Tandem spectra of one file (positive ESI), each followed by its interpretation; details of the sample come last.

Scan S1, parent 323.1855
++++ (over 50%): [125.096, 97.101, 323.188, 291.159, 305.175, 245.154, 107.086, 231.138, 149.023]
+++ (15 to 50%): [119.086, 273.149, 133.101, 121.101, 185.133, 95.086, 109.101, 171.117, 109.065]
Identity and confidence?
Composition C18H27O5+; not identified further. RT = 9.2 min.
Annotated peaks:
- 95.086 C7H11+
- 97.101 C7H13+
- 107.086 C8H11+
- 109.065 C7H9O+
- 109.101 C8H13+
- 119.086 C9H11+
- 121.101 C9H13+
- 125.096 C8H13O+ (C10H14O4 lost)
- 133.101 C10H13+ (C8H14O5 lost)
- 149.023 C8H5O3+ (C10H22O2 lost)
- 171.117 C13H15+ (C5H12O5 lost)
- 185.133 C14H17+ (C4H10O5 lost)
- 231.138 C15H19O2+ (C3H8O3 lost)
- 245.154 C16H21O2+ (C2H6O3 lost)
- 273.149 C17H21O3+ (CH6O2 lost)
- 291.159 C17H23O4+ (CH4O lost)
- 305.175 C18H25O4+ (H2O lost)
- 323.188 C18H27O5+ precursor

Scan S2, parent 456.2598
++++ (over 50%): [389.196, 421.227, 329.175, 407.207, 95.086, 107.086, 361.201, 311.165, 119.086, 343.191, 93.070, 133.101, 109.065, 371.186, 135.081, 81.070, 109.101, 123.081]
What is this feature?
Likely formula C23H34O8 ([M+NH4]+, ion C23H38NO8+). RT = 9.2 min.
Annotated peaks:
- 81.070 C6H9+
- 93.070 C7H9+
- 95.086 C7H11+
- 107.086 C8H11+
- 109.065 C7H9O+
- 109.101 C8H13+
- 119.086 C9H11+
- 123.081 C8H11O+
- 133.101 C10H13+
- 135.081 C9H11O+
- 311.165 C20H23O3+ (C3H15NO5 lost)
- 329.175 C20H25O4+ (C3H13NO4 lost)
- 343.191 C21H27O4+ (C2H11NO4 lost)
- 361.201 C21H29O5+ (C2H9NO3 lost)
- 371.186 C22H27O5+ (CH11NO3 lost)
- 389.196 C22H29O6+ (CH9NO2 lost)
- 407.207 C22H31O7+ (CH7NO lost)

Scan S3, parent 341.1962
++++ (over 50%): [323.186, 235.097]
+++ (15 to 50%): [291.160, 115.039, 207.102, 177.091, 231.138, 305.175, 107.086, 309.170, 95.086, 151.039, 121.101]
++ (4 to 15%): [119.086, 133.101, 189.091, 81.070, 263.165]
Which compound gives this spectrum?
Composition C18H29O6+; not identified further. RT = 9.3 min.
Annotated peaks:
- 81.070 C6H9+
- 95.086 C7H11+
- 107.086 C8H11+
- 115.039 C5H7O3+
- 119.086 C9H11+
- 121.101 C9H13+
- 133.101 C10H13+
- 151.039 C8H7O3+ (C10H22O3 lost)
- 177.091 C11H13O2+ (C7H16O4 lost)
- 207.102 C12H15O3+ (C6H14O3 lost)
- 231.138 C15H19O2+ (C3H10O4 lost)
- 263.165 C16H23O3+ (C2H6O3 lost)
- 291.160 C17H23O4+ (CH6O2 lost)
- 305.175 C18H25O4+ (2 H2O lost)
- 309.170 C17H25O5+ (CH4O lost)
- 323.186 C18H27O5+ (H2O lost)

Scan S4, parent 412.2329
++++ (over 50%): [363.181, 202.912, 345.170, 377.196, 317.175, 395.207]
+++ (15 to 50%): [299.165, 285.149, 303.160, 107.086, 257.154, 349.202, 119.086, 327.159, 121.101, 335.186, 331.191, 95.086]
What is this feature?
Likely formula C21H30O7 ([M+NH4]+, ion C21H34NO7+). RT = 9.3 min.
Annotated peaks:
- 95.086 C7H11+
- 107.086 C8H11+
- 119.086 C9H11+
- 121.101 C9H13+
- 285.149 C18H21O3+ (C3H13NO4 lost)
- 299.165 C19H23O3+ (C2H11NO4 lost)
- 303.160 C18H23O4+ (C3H11NO3 lost)
- 317.175 C19H25O4+ (C2H9NO3 lost)
- 327.159 C20H23O4+ (CH11NO3 lost)
- 331.191 C20H27O4+ (CH7NO3 lost)
- 335.186 C19H27O5+ (C2H7NO2 lost)
- 345.170 C20H25O5+ (CH9NO2 lost)
- 349.202 C20H29O5+ (CH5NO2 lost)
- 363.181 C20H27O6+ (CH7NO lost)
- 377.196 C21H29O6+ (H2O + NH3 lost)
- 395.207 C21H31O7+ (NH3 lost)

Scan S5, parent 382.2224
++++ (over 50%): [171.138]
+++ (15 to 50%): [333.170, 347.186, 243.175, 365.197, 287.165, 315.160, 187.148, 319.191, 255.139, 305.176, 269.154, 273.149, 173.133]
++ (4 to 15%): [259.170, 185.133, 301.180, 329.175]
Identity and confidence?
Likely formula C20H28O6 ([M+NH4]+, ion C20H32NO6+). RT = 9.3 min.
Annotated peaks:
- 171.138 C10H19O2+
- 173.133 C13H17+
- 185.133 C14H17+ (C6H15NO6 lost)
- 187.148 C14H19+ (C6H13NO6 lost)
- 243.175 C17H23O+ (C3H9NO5 lost)
- 255.139 C17H19O2+ (C3H13NO4 lost)
- 259.170 C17H23O2+ (C3H9NO4 lost)
- 269.154 C18H21O2+ (C2H11NO4 lost)
- 273.149 C17H21O3+ (C3H11NO3 lost)
- 287.165 C18H23O3+ (C2H9NO3 lost)
- 301.180 C19H25O3+ (CH7NO3 lost)
- 305.176 C18H25O4+ (C2H7NO2 lost)
- 315.160 C19H23O4+ (CH9NO2 lost)
- 319.191 C19H27O4+ (CH5NO2 lost)
- 329.175 C20H25O4+ (2 H2O + NH3 lost)
- 333.170 C19H25O5+ (CH7NO lost)
- 347.186 C20H27O5+ (H2O + NH3 lost)
- 365.197 C20H29O6+ (NH3 lost)

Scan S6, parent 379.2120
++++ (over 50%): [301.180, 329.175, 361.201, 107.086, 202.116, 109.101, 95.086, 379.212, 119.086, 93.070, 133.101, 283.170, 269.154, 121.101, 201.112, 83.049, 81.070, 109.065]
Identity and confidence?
Likely formula C21H30O6 ([M+H]+, ion C21H31O6+). RT = 9.3 min.
Annotated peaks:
- 81.070 C6H9+
- 83.049 C5H7O+
- 93.070 C7H9+
- 95.086 C7H11+
- 107.086 C8H11+
- 109.065 C7H9O+
- 109.101 C8H13+
- 119.086 C9H11+
- 121.101 C9H13+
- 133.101 C10H13+
- 201.112 C10H17O4+ (C11H14O2 lost)
- 269.154 C18H21O2+ (C3H10O4 lost)
- 283.170 C19H23O2+ (C2H8O4 lost)
- 301.180 C19H25O3+ (C2H6O3 lost)
- 329.175 C20H25O4+ (CH6O2 lost)
- 361.201 C21H29O5+ (H2O lost)
- 379.212 C21H31O6+ precursor

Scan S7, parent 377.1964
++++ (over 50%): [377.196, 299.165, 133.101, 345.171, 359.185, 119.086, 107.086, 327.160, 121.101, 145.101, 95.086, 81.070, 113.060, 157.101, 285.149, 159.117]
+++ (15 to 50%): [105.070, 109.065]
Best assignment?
Composition C21H29O6+; not identified further. RT = 9.3 min.
Annotated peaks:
- 81.070 C6H9+
- 95.086 C7H11+
- 105.070 C8H9+
- 107.086 C8H11+
- 109.065 C7H9O+
- 113.060 C6H9O2+
- 119.086 C9H11+
- 121.101 C9H13+
- 133.101 C10H13+
- 145.101 C11H13+
- 157.101 C12H13+
- 159.117 C12H15+
- 285.149 C18H21O3+ (C3H8O3 lost)
- 299.165 C19H23O3+ (C2H6O3 lost)
- 327.160 C20H23O4+ (CH6O2 lost)
- 345.171 C20H25O5+ (CH4O lost)
- 359.185 C21H27O5+ (H2O lost)
- 377.196 C21H29O6+ precursor

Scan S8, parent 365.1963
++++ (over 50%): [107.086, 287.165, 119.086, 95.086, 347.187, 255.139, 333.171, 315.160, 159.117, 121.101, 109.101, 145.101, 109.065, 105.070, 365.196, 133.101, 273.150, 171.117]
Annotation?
Composition C20H29O6+; not identified further. Possibly an in-source product of S5. RT = 9.3 min.
Annotated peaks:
- 95.086 C7H11+
- 105.070 C8H9+
- 107.086 C8H11+
- 109.065 C7H9O+
- 109.101 C8H13+
- 119.086 C9H11+
- 121.101 C9H13+
- 133.101 C10H13+
- 145.101 C11H13+
- 159.117 C12H15+
- 171.117 C13H15+ (C7H14O6 lost)
- 255.139 C17H19O2+ (C3H10O4 lost)
- 287.165 C18H23O3+ (C2H6O3 lost)
- 315.160 C19H23O4+ (CH6O2 lost)
- 333.171 C19H25O5+ (CH4O lost)
- 347.187 C20H27O5+ (H2O lost)
- 365.196 C20H29O6+ precursor

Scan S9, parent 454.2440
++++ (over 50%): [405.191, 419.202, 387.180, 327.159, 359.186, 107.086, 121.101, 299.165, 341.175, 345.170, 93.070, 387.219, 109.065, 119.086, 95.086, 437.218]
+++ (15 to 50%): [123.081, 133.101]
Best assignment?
Likely formula C23H32O8 ([M+NH4]+, ion C23H36NO8+). Class: Prenol lipids. RT = 9.3 min.
Annotated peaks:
- 93.070 C7H9+
- 95.086 C7H11+
- 107.086 C8H11+
- 109.065 C7H9O+
- 119.086 C9H11+
- 121.101 C9H13+
- 123.081 C8H11O+
- 133.101 C10H13+
- 327.159 C20H23O4+ (C3H13NO4 lost)
- 341.175 C21H25O4+ (C2H11NO4 lost)
- 345.170 C20H25O5+ (C3H11NO3 lost)
- 359.186 C21H27O5+ (C2H9NO3 lost)
- 387.180 C22H27O6+ (CH9NO2 lost)
- 405.191 C22H29O7+ (CH7NO lost)
- 437.218 C23H33O8+ (NH3 lost)

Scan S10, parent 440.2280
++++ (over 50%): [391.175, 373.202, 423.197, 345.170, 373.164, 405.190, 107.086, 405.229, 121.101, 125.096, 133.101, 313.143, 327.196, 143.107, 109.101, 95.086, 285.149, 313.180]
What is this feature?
Likely formula C22H30O8 ([M+NH4]+, ion C22H34NO8+). RT = 9.3 min.
Annotated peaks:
- 95.086 C7H11+
- 107.086 C8H11+
- 109.101 C8H13+
- 121.101 C9H13+
- 125.096 C8H13O+
- 133.101 C10H13+
- 143.107 C8H15O2+
- 313.143 C19H21O4+ (C3H13NO4 lost)
- 313.180 C20H25O3+ (C2H9NO5 lost)
- 327.196 C21H27O3+ (CH7NO5 lost)
- 345.170 C20H25O5+ (C2H9NO3 lost)
- 373.164 C21H25O6+ (CH9NO2 lost)
- 391.175 C21H27O7+ (CH7NO lost)

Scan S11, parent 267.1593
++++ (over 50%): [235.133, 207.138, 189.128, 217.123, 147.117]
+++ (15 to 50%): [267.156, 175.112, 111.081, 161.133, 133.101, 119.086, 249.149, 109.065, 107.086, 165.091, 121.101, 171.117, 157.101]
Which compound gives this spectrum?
Composition C15H23O4+; not identified further. RT = 9.4 min.
Annotated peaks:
- 107.086 C8H11+ (C7H12O4 lost)
- 109.065 C7H9O+ (C8H14O3 lost)
- 111.081 C7H11O+ (C8H12O3 lost)
- 119.086 C9H11+ (C6H12O4 lost)
- 121.101 C9H13+ (C6H10O4 lost)
- 133.101 C10H13+ (C5H10O4 lost)
- 147.117 C11H15+ (C4H8O4 lost)
- 157.101 C12H13+ (C3H10O4 lost)
- 161.133 C12H17+ (C3H6O4 lost)
- 165.091 C10H13O2+ (C5H10O2 lost)
- 171.117 C13H15+ (C2H8O4 lost)
- 175.112 C12H15O+ (C3H8O3 lost)
- 189.128 C13H17O+ (C2H6O3 lost)
- 207.138 C13H19O2+ (C2H4O2 lost)
- 217.123 C14H17O2+ (CH6O2 lost)
- 235.133 C14H19O3+ (CH4O lost)
- 249.149 C15H21O3+ (H2O lost)

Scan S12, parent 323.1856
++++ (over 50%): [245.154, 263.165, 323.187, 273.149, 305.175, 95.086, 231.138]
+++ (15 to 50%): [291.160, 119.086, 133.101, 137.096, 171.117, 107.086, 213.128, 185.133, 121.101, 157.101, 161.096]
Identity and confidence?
Likely formula C18H26O5 ([M+H]+, ion C18H27O5+). RT = 9.4 min.
Annotated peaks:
- 95.086 C7H11+
- 107.086 C8H11+
- 119.086 C9H11+
- 121.101 C9H13+
- 133.101 C10H13+ (C8H14O5 lost)
- 137.096 C9H13O+ (C9H14O4 lost)
- 157.101 C12H13+ (C6H14O5 lost)
- 161.096 C11H13O+ (C7H14O4 lost)
- 171.117 C13H15+ (C5H12O5 lost)
- 185.133 C14H17+ (C4H10O5 lost)
- 213.128 C15H17O+ (C3H10O4 lost)
- 231.138 C15H19O2+ (C3H8O3 lost)
- 245.154 C16H21O2+ (C2H6O3 lost)
- 263.165 C16H23O3+ (C2H4O2 lost)
- 273.149 C17H21O3+ (CH6O2 lost)
- 291.160 C17H23O4+ (CH4O lost)
- 305.175 C18H25O4+ (H2O lost)
- 323.187 C18H27O5+ precursor

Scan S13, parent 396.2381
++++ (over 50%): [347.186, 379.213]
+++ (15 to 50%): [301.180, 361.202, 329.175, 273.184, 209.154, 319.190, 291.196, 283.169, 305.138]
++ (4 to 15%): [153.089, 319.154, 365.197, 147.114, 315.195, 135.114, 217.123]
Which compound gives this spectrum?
Likely formula C21H30O6 ([M+NH4]+, ion C21H34NO6+). RT = 9.4 min.
Annotated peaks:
- 209.154 C13H21O2+ (C8H13NO4 lost)
- 217.123 C14H17O2+ (C7H17NO4 lost)
- 283.169 C19H23O2+ (C2H11NO4 lost)
- 291.196 C18H27O3+ (C3H7NO3 lost)
- 301.180 C19H25O3+ (C2H9NO3 lost)
- 315.195 C20H27O3+ (CH7NO3 lost)
- 319.154 C18H23O5+ (C3H11NO lost)
- 319.190 C19H27O4+ (C2H7NO2 lost)
- 329.175 C20H25O4+ (CH9NO2 lost)
- 347.186 C20H27O5+ (CH7NO lost)
- 361.202 C21H29O5+ (H2O + NH3 lost)
- 365.197 C20H29O6+ (CH5N lost)
- 379.213 C21H31O6+ (NH3 lost)

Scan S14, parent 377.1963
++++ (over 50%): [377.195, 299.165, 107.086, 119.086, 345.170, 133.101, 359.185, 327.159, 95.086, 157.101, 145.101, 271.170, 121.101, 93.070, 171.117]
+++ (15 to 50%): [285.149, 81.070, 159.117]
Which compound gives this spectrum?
Composition C21H29O6+; not identified further. Class: Prenol lipids. RT = 9.4 min.
Annotated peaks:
- 81.070 C6H9+
- 93.070 C7H9+
- 95.086 C7H11+
- 107.086 C8H11+
- 119.086 C9H11+
- 121.101 C9H13+
- 133.101 C10H13+
- 145.101 C11H13+
- 157.101 C12H13+
- 159.117 C12H15+
- 171.117 C13H15+
- 271.170 C18H23O2+ (C3H6O4 lost)
- 285.149 C18H21O3+ (C3H8O3 lost)
- 299.165 C19H23O3+ (C2H6O3 lost)
- 327.159 C20H23O4+ (CH6O2 lost)
- 345.170 C20H25O5+ (CH4O lost)
- 359.185 C21H27O5+ (H2O lost)
- 377.195 C21H29O6+ precursor

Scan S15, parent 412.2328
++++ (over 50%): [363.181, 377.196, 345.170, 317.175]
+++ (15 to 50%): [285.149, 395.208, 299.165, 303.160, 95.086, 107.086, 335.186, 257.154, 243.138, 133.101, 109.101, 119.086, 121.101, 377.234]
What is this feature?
Likely formula C21H30O7 ([M+NH4]+, ion C21H34NO7+). RT = 9.5 min.
Annotated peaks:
- 95.086 C7H11+
- 107.086 C8H11+
- 109.101 C8H13+
- 119.086 C9H11+
- 121.101 C9H13+
- 133.101 C10H13+
- 285.149 C18H21O3+ (C3H13NO4 lost)
- 299.165 C19H23O3+ (C2H11NO4 lost)
- 303.160 C18H23O4+ (C3H11NO3 lost)
- 317.175 C19H25O4+ (C2H9NO3 lost)
- 335.186 C19H27O5+ (C2H7NO2 lost)
- 345.170 C20H25O5+ (CH9NO2 lost)
- 363.181 C20H27O6+ (CH7NO lost)
- 377.196 C21H29O6+ (H2O + NH3 lost)
- 395.208 C21H31O7+ (NH3 lost)

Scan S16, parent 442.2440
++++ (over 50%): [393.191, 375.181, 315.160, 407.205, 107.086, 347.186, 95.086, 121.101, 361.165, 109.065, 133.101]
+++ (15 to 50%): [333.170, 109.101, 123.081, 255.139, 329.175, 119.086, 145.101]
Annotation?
Likely formula C22H32O8 ([M+NH4]+, ion C22H36NO8+). RT = 9.5 min.
Annotated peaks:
- 95.086 C7H11+
- 107.086 C8H11+
- 109.065 C7H9O+
- 109.101 C8H13+
- 119.086 C9H11+
- 121.101 C9H13+
- 123.081 C8H11O+
- 133.101 C10H13+
- 145.101 C11H13+
- 315.160 C19H23O4+ (C3H13NO4 lost)
- 329.175 C20H25O4+ (C2H11NO4 lost)
- 333.170 C19H25O5+ (C3H11NO3 lost)
- 347.186 C20H27O5+ (C2H9NO3 lost)
- 361.165 C20H25O6+ (C2H11NO2 lost)
- 375.181 C21H27O6+ (CH9NO2 lost)
- 393.191 C21H29O7+ (CH7NO lost)

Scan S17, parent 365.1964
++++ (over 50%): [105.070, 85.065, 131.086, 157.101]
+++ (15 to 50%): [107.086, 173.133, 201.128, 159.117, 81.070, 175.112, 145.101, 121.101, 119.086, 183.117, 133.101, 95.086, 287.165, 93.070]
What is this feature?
Composition C20H29O6+; not identified further. RT = 9.5 min.
Annotated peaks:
- 81.070 C6H9+
- 85.065 C5H9O+
- 93.070 C7H9+
- 95.086 C7H11+
- 105.070 C8H9+
- 107.086 C8H11+
- 119.086 C9H11+
- 121.101 C9H13+
- 131.086 C10H11+
- 133.101 C10H13+
- 145.101 C11H13+
- 157.101 C12H13+
- 159.117 C12H15+
- 173.133 C13H17+ (C7H12O6 lost)
- 175.112 C12H15O+ (C8H14O5 lost)
- 183.117 C14H15+ (C6H14O6 lost)
- 201.128 C14H17O+ (C6H12O5 lost)
- 287.165 C18H23O3+ (C2H6O3 lost)

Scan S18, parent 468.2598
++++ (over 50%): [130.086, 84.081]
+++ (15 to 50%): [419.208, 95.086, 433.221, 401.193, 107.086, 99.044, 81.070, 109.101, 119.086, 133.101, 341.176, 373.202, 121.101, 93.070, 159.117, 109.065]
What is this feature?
Composition C24H38NO8+; not identified further. RT = 9.6 min.
Annotated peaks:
- 81.070 C6H9+
- 93.070 C7H9+
- 95.086 C7H11+
- 99.044 C5H7O2+
- 107.086 C8H11+
- 109.065 C7H9O+
- 109.101 C8H13+
- 119.086 C9H11+
- 121.101 C9H13+
- 133.101 C10H13+
- 159.117 C12H15+
- 341.176 C21H25O4+ (C3H13NO4 lost)
- 373.202 C22H29O5+ (C2H9NO3 lost)
- 419.208 C23H31O7+ (CH7NO lost)

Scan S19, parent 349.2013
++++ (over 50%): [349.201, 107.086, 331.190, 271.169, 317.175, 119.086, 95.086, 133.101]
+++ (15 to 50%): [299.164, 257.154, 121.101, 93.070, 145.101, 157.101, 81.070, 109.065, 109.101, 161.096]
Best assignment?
Composition C20H29O5+; not identified further. RT = 9.6 min.
Annotated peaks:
- 81.070 C6H9+
- 93.070 C7H9+
- 95.086 C7H11+
- 107.086 C8H11+
- 109.065 C7H9O+
- 109.101 C8H13+
- 119.086 C9H11+
- 121.101 C9H13+
- 133.101 C10H13+
- 145.101 C11H13+
- 157.101 C12H13+ (C8H16O5 lost)
- 161.096 C11H13O+ (C9H16O4 lost)
- 257.154 C17H21O2+ (C3H8O3 lost)
- 271.169 C18H23O2+ (C2H6O3 lost)
- 299.164 C19H23O3+ (CH6O2 lost)
- 317.175 C19H25O4+ (CH4O lost)
- 331.190 C20H27O4+ (H2O lost)
- 349.201 C20H29O5+ precursor

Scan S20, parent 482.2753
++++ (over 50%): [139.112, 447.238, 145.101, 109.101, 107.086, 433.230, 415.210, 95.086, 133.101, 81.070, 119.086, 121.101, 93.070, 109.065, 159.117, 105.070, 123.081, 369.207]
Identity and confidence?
Likely formula C25H36O8 ([M+NH4]+, ion C25H40NO8+). RT = 9.6 min.
Chance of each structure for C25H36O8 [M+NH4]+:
- fumigatonoid B, CC1C2C(=O)OC(C)(C2O)C23OOCC45CCC(=O)OC(C)(C)C4CCC(C)C5(CC12C)O3: 0.09
- fumigatonoid C, CC1C2C(=O)OC(C)(OC34OCC56CCC(=O)OC(C)(C)C5CCC(C)C6(CC13C)O4)C2O: 0.05
- not listed: 0.86
Annotated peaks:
- 81.070 C6H9+
- 93.070 C7H9+
- 95.086 C7H11+
- 105.070 C8H9+
- 107.086 C8H11+
- 109.065 C7H9O+
- 109.101 C8H13+
- 119.086 C9H11+
- 121.101 C9H13+
- 123.081 C8H11O+
- 133.101 C10H13+
- 139.112 C9H15O+
- 145.101 C11H13+
- 159.117 C12H15+
- 369.207 C23H29O4+ (C2H11NO4 lost)
- 447.238 C25H35O7+ (H2O + NH3 lost)

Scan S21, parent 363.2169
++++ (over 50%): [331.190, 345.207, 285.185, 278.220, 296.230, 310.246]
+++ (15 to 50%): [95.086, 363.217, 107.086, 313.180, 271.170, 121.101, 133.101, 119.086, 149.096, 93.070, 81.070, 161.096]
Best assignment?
Composition C21H31O5+; not identified further. RT = 9.7 min.
Annotated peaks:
- 81.070 C6H9+
- 93.070 C7H9+
- 95.086 C7H11+
- 107.086 C8H11+
- 119.086 C9H11+
- 121.101 C9H13+
- 133.101 C10H13+
- 149.096 C10H13O+
- 161.096 C11H13O+
- 271.170 C18H23O2+ (C3H8O3 lost)
- 285.185 C19H25O2+ (C2H6O3 lost)
- 313.180 C20H25O3+ (CH6O2 lost)
- 331.190 C20H27O4+ (CH4O lost)
- 345.207 C21H29O4+ (H2O lost)
- 363.217 C21H31O5+ precursor

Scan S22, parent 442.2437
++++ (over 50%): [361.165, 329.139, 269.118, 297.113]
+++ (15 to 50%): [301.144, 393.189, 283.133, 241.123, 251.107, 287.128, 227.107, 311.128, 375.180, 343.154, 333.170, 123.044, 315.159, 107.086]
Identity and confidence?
Likely formula C22H32O8 ([M+NH4]+, ion C22H36NO8+). RT = 9.7 min.
Annotated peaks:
- 107.086 C8H11+
- 123.044 C7H7O2+
- 227.107 C15H15O2+
- 241.123 C16H17O2+
- 311.128 C19H19O4+ (C3H17NO4 lost)
- 315.159 C19H23O4+ (C3H13NO4 lost)
- 329.139 C19H21O5+ (C3H15NO3 lost)
- 333.170 C19H25O5+ (C3H11NO3 lost)
- 343.154 C20H23O5+ (C2H13NO3 lost)
- 361.165 C20H25O6+ (C2H11NO2 lost)
- 375.180 C21H27O6+ (CH9NO2 lost)

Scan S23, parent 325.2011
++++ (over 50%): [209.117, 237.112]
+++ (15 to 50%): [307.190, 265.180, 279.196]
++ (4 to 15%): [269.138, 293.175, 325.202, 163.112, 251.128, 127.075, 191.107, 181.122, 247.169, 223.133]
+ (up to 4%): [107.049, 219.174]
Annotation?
Composition C18H29O5+; not identified further. RT = 9.8 min.
Annotated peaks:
- 127.075 C7H11O2+ (C11H18O3 lost)
- 163.112 C11H15O+ (C7H14O4 lost)
- 181.122 C11H17O2+ (C7H12O3 lost)
- 191.107 C12H15O2+ (C6H14O3 lost)
- 209.117 C12H17O3+ (C6H12O2 lost)
- 223.133 C13H19O3+ (C5H10O2 lost)
- 237.112 C13H17O4+ (C5H12O lost)
- 247.169 C16H23O2+ (C2H6O3 lost)
- 251.128 C14H19O4+ (C4H10O lost)
- 265.180 C16H25O3+ (C2H4O2 lost)
- 269.138 C14H21O5+ (C4H8 lost)
- 279.196 C17H27O3+ (CH2O2 lost)
- 293.175 C17H25O4+ (CH4O lost)
- 307.190 C18H27O4+ (H2O lost)
- 325.202 C18H29O5+ precursor

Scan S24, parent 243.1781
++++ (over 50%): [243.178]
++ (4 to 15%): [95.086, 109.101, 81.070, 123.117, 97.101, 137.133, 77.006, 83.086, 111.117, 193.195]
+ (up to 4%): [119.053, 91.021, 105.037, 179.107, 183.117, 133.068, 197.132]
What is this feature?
Composition C14H27OS+; not identified further. RT = 9.8 min.
Annotated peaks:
- 77.006 C2H5OS+ (C12H22 lost)
- 81.070 C6H9+ (C8H18OS lost)
- 83.086 C6H11+ (C8H16OS lost)
- 91.021 C3H7OS+ (C11H20 lost)
- 95.086 C7H11+ (C7H16OS lost)
- 97.101 C7H13+ (C7H14OS lost)
- 105.037 C4H9OS+ (C10H18 lost)
- 109.101 C8H13+ (C6H14OS lost)
- 111.117 C8H15+ (C6H12OS lost)
- 119.053 C5H11OS+ (C9H16 lost)
- 123.117 C9H15+ (C5H12OS lost)
- 133.068 C6H13OS+ (C8H14 lost)
- 137.133 C10H17+ (C4H10OS lost)
- 193.195 C14H25+ (H2OS lost)
- 243.178 C14H27OS+ precursor

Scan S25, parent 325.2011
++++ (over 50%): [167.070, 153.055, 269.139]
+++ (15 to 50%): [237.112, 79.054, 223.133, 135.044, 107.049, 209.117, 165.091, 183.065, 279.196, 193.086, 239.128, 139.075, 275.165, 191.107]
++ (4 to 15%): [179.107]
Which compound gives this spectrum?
Composition C18H29O5+; not identified further. RT = 9.9 min.
Annotated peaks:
- 79.054 C6H7+
- 107.049 C7H7O+
- 135.044 C8H7O2+ (C10H22O3 lost)
- 139.075 C8H11O2+ (C10H18O3 lost)
- 153.055 C8H9O3+ (C10H20O2 lost)
- 165.091 C10H13O2+ (C8H16O3 lost)
- 167.070 C9H11O3+ (C9H18O2 lost)
- 179.107 C11H15O2+ (C7H14O3 lost)
- 183.065 C9H11O4+ (C9H18O lost)
- 191.107 C12H15O2+ (C6H14O3 lost)
- 193.086 C11H13O3+ (C7H16O2 lost)
- 209.117 C12H17O3+ (C6H12O2 lost)
- 223.133 C13H19O3+ (C5H10O2 lost)
- 237.112 C13H17O4+ (C5H12O lost)
- 239.128 C13H19O4+ (C5H10O lost)
- 269.139 C14H21O5+ (C4H8 lost)
- 275.165 C17H23O3+ (CH6O2 lost)
- 279.196 C17H27O3+ (CH2O2 lost)

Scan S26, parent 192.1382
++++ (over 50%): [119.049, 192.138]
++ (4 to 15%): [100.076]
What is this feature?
Composition C12H18NO+; not identified further. Class: Benzene and substituted derivatives. RT = 10.1 min.
Annotated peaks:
- 100.076 C5H10NO+ (C7H8 lost)
- 119.049 C8H7O+ (C4H11N lost)
- 192.138 C12H18NO+ precursor

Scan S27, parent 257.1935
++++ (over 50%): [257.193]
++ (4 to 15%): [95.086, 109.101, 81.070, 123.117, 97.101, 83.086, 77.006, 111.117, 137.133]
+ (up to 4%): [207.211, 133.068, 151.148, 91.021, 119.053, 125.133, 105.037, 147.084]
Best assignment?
Composition C15H29OS+; not identified further. RT = 10.3 min.
Annotated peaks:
- 77.006 C2H5OS+ (C13H24 lost)
- 81.070 C6H9+ (C9H20OS lost)
- 83.086 C6H11+ (C9H18OS lost)
- 91.021 C3H7OS+ (C12H22 lost)
- 95.086 C7H11+ (C8H18OS lost)
- 97.101 C7H13+ (C8H16OS lost)
- 105.037 C4H9OS+ (C11H20 lost)
- 109.101 C8H13+ (C7H16OS lost)
- 111.117 C8H15+ (C7H14OS lost)
- 119.053 C5H11OS+ (C10H18 lost)
- 123.117 C9H15+ (C6H14OS lost)
- 125.133 C9H17+ (C6H12OS lost)
- 133.068 C6H13OS+ (C9H16 lost)
- 137.133 C10H17+ (C5H12OS lost)
- 147.084 C7H15OS+ (C8H14 lost)
- 151.148 C11H19+ (C4H10OS lost)
- 207.211 C15H27+ (H2OS lost)
- 257.193 C15H29OS+ precursor

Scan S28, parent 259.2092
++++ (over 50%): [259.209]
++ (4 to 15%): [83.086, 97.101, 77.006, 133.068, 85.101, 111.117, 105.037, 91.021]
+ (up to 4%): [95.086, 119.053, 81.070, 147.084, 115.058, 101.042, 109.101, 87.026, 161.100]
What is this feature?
Likely formula C15H30OS ([M+H]+, ion C15H31OS+). RT = 10.5 min.
Annotated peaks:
- 77.006 C2H5OS+ (C13H26 lost)
- 81.070 C6H9+ (C9H22OS lost)
- 83.086 C6H11+ (C9H20OS lost)
- 85.101 C6H13+ (C9H18OS lost)
- 87.026 C4H7S+ (C11H24O lost)
- 91.021 C3H7OS+ (C12H24 lost)
- 95.086 C7H11+ (C8H20OS lost)
- 97.101 C7H13+ (C8H18OS lost)
- 101.042 C5H9S+ (C10H22O lost)
- 105.037 C4H9OS+ (C11H22 lost)
- 109.101 C8H13+ (C7H18OS lost)
- 111.117 C8H15+ (C7H16OS lost)
- 115.058 C6H11S+ (C9H20O lost)
- 119.053 C5H11OS+ (C10H20 lost)
- 133.068 C6H13OS+ (C9H18 lost)
- 147.084 C7H15OS+ (C8H16 lost)
- 161.100 C8H17OS+ (C7H14 lost)
- 259.209 C15H31OS+ precursor

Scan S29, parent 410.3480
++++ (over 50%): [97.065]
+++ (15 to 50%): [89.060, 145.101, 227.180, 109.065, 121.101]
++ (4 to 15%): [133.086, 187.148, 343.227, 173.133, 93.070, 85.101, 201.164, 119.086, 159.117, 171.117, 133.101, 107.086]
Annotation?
Likely formula C21H44O6 ([M+NH4]+, ion C21H48NO6+). Class: Organooxygen compounds. RT = 10.7 min.
Chance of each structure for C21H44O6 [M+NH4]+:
- 2-[2-[2-[2-(2-undecoxyethoxy)ethoxy]ethoxy]ethoxy]ethanol, CCCCCCCCCCCOCCOCCOCCOCCOCCO: 0.11
- not listed: 0.89
Annotated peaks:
- 85.101 C6H13+
- 93.070 C7H9+
- 97.065 C6H9O+
- 107.086 C8H11+
- 109.065 C7H9O+
- 119.086 C9H11+
- 121.101 C9H13+
- 133.101 C10H13+
- 145.101 C11H13+
- 159.117 C12H15+
- 171.117 C13H15+
- 173.133 C13H17+
- 187.148 C14H19+
- 201.164 C15H21+

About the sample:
Source given for the study: environmental samples
Mass spectrometer: Q Exactive
Study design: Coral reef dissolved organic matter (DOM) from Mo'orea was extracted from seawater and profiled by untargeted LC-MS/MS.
Method: Q Exactive LC-MS/MS, PPL extract
Setting: coral reef, Mo'orea
Material: seawater DOM (PPL extract)
Dataset: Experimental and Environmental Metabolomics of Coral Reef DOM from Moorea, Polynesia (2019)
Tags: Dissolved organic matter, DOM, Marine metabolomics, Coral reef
